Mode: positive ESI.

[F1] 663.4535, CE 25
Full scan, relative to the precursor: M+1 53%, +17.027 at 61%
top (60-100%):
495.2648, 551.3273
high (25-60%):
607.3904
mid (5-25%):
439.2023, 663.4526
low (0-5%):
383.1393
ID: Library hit: Tris(2,4-di-tert-butylphenyl)phosphate; C42H63O4P; [M+H]+; CC(C)(C)c1ccc(OP(=O)(Oc2ccc(C(C)(C)C)cc2C(C)(C)C)Oc2ccc(C(C)(C)C)cc2C(C)(C)C)c(C(C)(C)C)c1. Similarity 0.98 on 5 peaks. Eluted at 19.0 min.
Peaks: 663.4526: C42H64O4P+ precursor; 607.3904: C38H56O4P+ (loss of C4H8); 551.3273: C34H48O4P+ (loss of C8H16); 495.2648: C30H40O4P+ (loss of C12H24); 439.2023: C26H32O4P+

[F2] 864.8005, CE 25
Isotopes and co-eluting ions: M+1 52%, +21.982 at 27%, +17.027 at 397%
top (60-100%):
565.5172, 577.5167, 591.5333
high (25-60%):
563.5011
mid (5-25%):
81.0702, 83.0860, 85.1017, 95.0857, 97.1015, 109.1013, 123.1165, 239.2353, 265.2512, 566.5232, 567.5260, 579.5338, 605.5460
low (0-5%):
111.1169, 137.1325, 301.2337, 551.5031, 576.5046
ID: triacylglycerol; TG 51:1; C54H102O6; [M+NH4]+. Only the total of carbons and double bonds is known. Eluted at 19.0 min.
Peaks: 591.5333: C38H71O4+; 579.5338: C37H71O4+; 551.5031: C35H67O4+; 123.1165: C9H15+; 111.1169: C8H15+; 109.1013: C8H13+; 97.1015: C7H13+; 95.0857: C7H11+; 85.1017: C6H13+; 83.0860: C6H11+; 81.0702: C6H9+

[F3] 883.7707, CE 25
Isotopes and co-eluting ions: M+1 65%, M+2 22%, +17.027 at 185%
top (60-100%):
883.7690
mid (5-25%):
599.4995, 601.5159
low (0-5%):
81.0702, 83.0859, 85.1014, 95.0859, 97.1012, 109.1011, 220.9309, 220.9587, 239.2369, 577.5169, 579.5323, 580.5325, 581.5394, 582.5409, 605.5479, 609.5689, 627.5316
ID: Ion C55H104NaO6+, likely [M+Na]+ of C55H104O6; structure open. Likely class: Glycerolipids. Eluted at 19.0 min.
Peaks: 883.7690: C55H104NaO6+ precursor; 627.5316: C39H72NaO4+; 605.5479: C37H74NaO4+; 601.5159: C37H70NaO4+; 599.4995: C37H68NaO4+; 579.5323: C35H72NaO4+; 577.5169: C35H70NaO4+; 239.2369: C16H31O+; 109.1011: C8H13+; 97.1012: C7H13+; 95.0859: C7H11+; 85.1014: C6H13+; 83.0859: C6H11+; 81.0702: C6H9+

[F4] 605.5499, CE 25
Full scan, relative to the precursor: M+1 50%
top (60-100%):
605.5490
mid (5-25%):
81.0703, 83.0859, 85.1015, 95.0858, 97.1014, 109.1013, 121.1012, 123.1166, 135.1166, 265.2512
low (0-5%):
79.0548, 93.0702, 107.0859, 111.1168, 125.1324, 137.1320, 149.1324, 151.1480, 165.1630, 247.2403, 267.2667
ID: Composition C39H73O4+; not identified further. Eluted at 19.1 min.
Peaks: 605.5490: C39H73O4+ precursor; 151.1480: C11H19+; 149.1324: C11H17+; 137.1320: C10H17+; 135.1166: C10H15+; 125.1324: C9H17+; 123.1166: C9H15+; 121.1012: C9H13+; 111.1168: C8H15+; 109.1013: C8H13+; 107.0859: C8H11+; 97.1014: C7H13+; 95.0858: C7H11+; 93.0702: C7H9+; 85.1015: C6H13+; 83.0859: C6H11+; 81.0703: C6H9+; 79.0548: C6H7+

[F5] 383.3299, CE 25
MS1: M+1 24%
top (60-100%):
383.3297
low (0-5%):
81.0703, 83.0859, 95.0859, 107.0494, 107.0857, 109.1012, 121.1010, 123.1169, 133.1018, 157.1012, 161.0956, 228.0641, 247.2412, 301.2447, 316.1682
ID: Composition C27H43O+; not identified further. Likely class: Steroids and steroid derivatives. Eluted at 19.1 min.
Possible structures for C27H42O [M+H]+ (probability): 3,5-cholestadien-7-one, CC(C)CCCC(C)C1CCC2C3C(=O)C=C4C=CCCC4(C)C3CCC12C, p=26%; CC(C)CCCC(C)C1CCC2C3=CC=C4CC(=O)CCC4(C)C3CCC21C, p=25%; other, p=49%
Peaks: 383.3297: C27H43O+ precursor; 161.0956: C11H13O+; 157.1012: C12H13+; 133.1018: C10H13+; 123.1169: C9H15+; 121.1010: C9H13+; 109.1012: C8H13+; 107.0857: C8H11+; 107.0494: C7H7O+; 95.0859: C7H11+; 83.0859: C6H11+; 81.0703: C6H9+

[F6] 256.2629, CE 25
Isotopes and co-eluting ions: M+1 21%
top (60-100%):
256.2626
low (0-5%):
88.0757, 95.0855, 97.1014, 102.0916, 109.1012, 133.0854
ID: Composition C16H34NO+; not identified further. Eluted at 19.1 min.
Peaks: 256.2626: C16H34NO+ precursor; 109.1012: C8H13+ (loss of C8H21NO); 102.0916: C5H12NO+ (loss of C11H22); 97.1014: C7H13+ (loss of C9H21NO); 95.0855: C7H11+ (loss of C9H23NO); 88.0757: C4H10NO+ (loss of C12H24)

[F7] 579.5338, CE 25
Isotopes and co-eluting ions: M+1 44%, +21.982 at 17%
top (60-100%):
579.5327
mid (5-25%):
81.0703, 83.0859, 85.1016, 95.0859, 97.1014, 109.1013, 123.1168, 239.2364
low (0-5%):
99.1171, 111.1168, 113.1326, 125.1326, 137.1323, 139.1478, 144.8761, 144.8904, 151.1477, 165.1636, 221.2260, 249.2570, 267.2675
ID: Composition C37H71O4+; not identified further. Likely class: Glycerolipids. Eluted at 19.1 min.
Peaks: 579.5327: C37H71O4+ precursor; 267.2675: C18H35O+; 249.2570: C18H33+; 239.2364: C16H31O+; 165.1636: C12H21+; 151.1477: C11H19+; 137.1323: C10H17+; 125.1326: C9H17+; 123.1168: C9H15+; 111.1168: C8H15+; 109.1013: C8H13+; 99.1171: C7H15+; 97.1014: C7H13+; 95.0859: C7H11+; 85.1016: C6H13+; 83.0859: C6H11+; 81.0703: C6H9+

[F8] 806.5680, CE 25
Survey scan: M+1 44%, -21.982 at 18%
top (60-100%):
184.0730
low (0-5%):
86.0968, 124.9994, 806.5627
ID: Lipid PC 38:6 (C46H80NO8P, [M+H]+); chains and positions are not fixed. Eluted at 19.1 min.
Peaks: 806.5627: C46H81NO8P+ precursor; 184.0730: C5H15NO4P+; 86.0968: C5H12N+

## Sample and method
Organism: Mus musculus
MS platform: Thermo Q Exactive Plus Orbitrap
Material: liver
Time: 3 h NAC
Genotype: wild type
Method: positive mode, reversed phase C18
Treatment: 24 h fasting then N-acetylcysteine
Sample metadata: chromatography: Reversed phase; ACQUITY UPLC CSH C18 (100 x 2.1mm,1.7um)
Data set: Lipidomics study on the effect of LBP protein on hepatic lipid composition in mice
